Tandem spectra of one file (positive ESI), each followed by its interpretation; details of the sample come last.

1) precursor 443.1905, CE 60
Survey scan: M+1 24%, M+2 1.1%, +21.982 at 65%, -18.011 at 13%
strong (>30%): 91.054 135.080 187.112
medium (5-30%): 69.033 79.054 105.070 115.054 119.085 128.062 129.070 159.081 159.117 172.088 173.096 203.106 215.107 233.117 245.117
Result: Likely formula C21H30O10 ([M+H]+, ion C21H31O10+). Class: Prenol lipids. It comes off at 333 s.
Candidates for C21H30O10 [M+H]+, with the chance of each: 0.09 CC(C=CC1(O)C(C)=CC(=O)CC1(C)COC1OC(CO)C(O)C(O)C1O)=CC(=O)O | 0.08 CC(C=CC1(O)C(COC2OC(CO)C(O)C(O)C2O)=CC(=O)CC1(C)C)=CC(=O)O | 0.83 something else

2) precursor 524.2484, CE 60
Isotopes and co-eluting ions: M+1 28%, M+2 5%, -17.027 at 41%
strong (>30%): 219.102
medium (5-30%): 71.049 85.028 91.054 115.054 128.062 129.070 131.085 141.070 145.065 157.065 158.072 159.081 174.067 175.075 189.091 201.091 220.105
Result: Likely formula C26H34O10 ([M+NH4]+, ion C26H38NO10+). Class: Lignan glycosides. It comes off at 333 s.
Candidates for C26H34O10 [M+NH4]+, with the chance of each: 0.10 Aviculin, COc1cc(C2c3cc(O)c(OC)cc3CC(CO)C2COC2OC(C)C(O)C(O)C2O)ccc1O | 0.03 COc1cc(C2c3cc(O)c(OC)cc3CC(COC3OC(C)C(O)C(O)C3O)C2CO)ccc1O (in silico) | 0.87 something else

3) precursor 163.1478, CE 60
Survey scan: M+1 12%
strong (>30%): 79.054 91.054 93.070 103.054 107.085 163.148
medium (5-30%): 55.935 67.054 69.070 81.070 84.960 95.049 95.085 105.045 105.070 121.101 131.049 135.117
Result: Composition C12H19+; not identified further. It comes off at 335 s.

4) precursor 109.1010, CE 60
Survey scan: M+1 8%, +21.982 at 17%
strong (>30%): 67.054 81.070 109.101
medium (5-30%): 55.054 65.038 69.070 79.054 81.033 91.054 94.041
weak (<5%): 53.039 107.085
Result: Composition C8H13+; not identified further. It comes off at 335 s.

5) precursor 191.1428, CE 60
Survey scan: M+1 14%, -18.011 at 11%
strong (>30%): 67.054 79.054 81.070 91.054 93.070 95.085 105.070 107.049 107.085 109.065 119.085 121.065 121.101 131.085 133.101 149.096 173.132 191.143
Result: Composition C13H19O+; not identified further. It comes off at 335 s.

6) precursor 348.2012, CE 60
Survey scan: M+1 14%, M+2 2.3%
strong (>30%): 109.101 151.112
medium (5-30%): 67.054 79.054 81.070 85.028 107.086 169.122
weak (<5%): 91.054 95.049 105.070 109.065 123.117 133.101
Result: Likely formula C16H26O7 ([M+NH4]+, ion C16H30NO7+). It comes off at 336 s.

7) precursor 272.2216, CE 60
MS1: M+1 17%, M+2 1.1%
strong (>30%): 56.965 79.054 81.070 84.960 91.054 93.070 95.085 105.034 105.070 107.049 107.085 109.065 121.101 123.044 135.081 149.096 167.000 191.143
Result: Likely formula C15H26O3 ([M+NH4]+, ion C15H30NO3+). It comes off at 336 s.

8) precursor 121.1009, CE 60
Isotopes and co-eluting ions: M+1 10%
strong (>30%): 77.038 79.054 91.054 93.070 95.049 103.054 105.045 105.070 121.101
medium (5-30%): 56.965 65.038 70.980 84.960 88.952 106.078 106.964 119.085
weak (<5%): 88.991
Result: Composition C9H13+; not identified further. It comes off at 336 s.

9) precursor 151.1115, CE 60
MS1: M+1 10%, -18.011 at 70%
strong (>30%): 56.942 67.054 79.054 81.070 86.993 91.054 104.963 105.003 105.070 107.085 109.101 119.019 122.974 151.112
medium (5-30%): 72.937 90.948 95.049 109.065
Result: Composition C10H15O+; not identified further. It comes off at 336 s.

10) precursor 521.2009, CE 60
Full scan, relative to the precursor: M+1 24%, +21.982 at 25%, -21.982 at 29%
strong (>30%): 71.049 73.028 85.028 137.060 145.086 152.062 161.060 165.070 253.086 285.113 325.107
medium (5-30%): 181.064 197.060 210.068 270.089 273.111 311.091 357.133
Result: Ion formula probably C26H33O11+. It comes off at 338 s.

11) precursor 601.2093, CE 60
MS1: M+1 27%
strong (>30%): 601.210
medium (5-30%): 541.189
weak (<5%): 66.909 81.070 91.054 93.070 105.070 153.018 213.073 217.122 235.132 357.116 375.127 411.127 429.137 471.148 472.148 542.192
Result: Likely formula C25H38O15 ([M+Na]+, ion C25H38NaO15+). It comes off at 338 s.

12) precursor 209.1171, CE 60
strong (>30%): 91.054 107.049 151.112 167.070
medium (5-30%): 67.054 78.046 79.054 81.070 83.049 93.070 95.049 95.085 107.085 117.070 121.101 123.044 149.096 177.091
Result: Composition C12H17O3+; not identified further. It comes off at 339 s.

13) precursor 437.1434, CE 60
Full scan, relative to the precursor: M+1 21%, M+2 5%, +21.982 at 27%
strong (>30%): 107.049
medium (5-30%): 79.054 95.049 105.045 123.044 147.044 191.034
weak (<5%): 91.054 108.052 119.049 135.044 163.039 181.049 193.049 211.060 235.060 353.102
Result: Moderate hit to Nothofagin, O=C(CCc1ccc(O)cc1)c1c(O)cc(O)c(C2OC(CO)C(O)C(O)C2O)c1O; C21H24O10 as [M+H]+. The formula is firmer than the structure. Ambiguous: Coatlin A (O=C(c1ccc(O)c(C2OC(CO)C(O)C(O)C2O)c1O)C(O)Cc1ccc(O)cc1) fits too. Class: Phenylpropanoids and polyketides / Linear 1,3-diarylpropanoids. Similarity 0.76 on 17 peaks. It comes off at 340 s.

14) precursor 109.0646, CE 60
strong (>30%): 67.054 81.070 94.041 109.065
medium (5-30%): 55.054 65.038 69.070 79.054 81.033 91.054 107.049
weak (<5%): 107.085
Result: Composition C7H9O+; not identified further. It comes off at 341 s.

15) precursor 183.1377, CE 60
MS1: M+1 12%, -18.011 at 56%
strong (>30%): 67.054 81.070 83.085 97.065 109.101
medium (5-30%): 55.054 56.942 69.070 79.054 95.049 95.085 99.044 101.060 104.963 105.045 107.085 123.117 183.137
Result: Composition C11H19O2+; not identified further. It comes off at 341 s.

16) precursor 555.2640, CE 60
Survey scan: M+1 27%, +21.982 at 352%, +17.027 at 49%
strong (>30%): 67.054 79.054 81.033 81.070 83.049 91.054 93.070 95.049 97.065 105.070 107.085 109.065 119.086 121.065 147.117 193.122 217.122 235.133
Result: Level 4: C24H42O14 | [M+H]+. It comes off at 341 s.

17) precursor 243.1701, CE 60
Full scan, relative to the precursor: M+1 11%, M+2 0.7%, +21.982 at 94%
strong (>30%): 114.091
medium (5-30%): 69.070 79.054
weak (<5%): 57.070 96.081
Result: Likely formula C12H22N2O3 ([M+H]+, ion C12H23N2O3+). Class: Fatty Acyls. It comes off at 343 s.

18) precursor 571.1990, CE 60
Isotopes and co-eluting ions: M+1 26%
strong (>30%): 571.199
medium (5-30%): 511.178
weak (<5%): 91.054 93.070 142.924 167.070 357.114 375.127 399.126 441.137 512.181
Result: Likely formula C24H36O14 ([M+Na]+, ion C24H36NaO14+). It comes off at 343 s.

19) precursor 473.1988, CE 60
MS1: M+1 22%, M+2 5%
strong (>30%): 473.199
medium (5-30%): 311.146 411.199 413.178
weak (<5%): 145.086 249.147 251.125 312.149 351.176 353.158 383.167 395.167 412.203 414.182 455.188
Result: Likely formula C20H34O11 ([M+Na]+, ion C20H34NaO11+). It comes off at 345 s.
Candidates for C20H34O11 [M+Na]+, with the chance of each: 0.15 CC(CC=CCC(C)C(CC(=O)O)OC1OC(CO)C(O)C(O)C1O)C(O)CC(=O)O | 0.85 something else

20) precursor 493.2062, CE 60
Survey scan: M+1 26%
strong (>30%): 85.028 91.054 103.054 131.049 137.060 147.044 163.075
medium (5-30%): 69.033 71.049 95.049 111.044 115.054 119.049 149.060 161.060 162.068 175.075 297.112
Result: Composition C25H33O10+; not identified further. It comes off at 345 s.

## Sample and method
Organism or sample type: Quercus ilex
MS platform: Thermo Q Exactive Orbitrap
This injection: method: positive mode; material: leaf; treatment: combined stress (P. cinnamomi inoculation plus drought); time: day 12; chromatography: Reversed phase; ACQUITY UPLC BEH C18 (100 x 2.1mm,1.7um)
Study: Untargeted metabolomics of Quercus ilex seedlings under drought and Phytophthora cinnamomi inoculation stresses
